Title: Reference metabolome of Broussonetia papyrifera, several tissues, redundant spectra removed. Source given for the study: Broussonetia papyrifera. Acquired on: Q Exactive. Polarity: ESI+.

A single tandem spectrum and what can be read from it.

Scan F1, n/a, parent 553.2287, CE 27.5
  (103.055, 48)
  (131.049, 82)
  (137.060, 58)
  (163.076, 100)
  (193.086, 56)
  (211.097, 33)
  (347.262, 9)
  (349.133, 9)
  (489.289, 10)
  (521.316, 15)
C27H37O12+; most likely C27H36O12 as [M+H]+. No structure assigned.
Assigned peaks: 211.097: C11H15O4+ | 193.086: C11H13O3+ | 163.076: C10H11O2+ | 137.060: C8H9O2+ | 131.049: C9H7O+ | 103.055: C8H7+
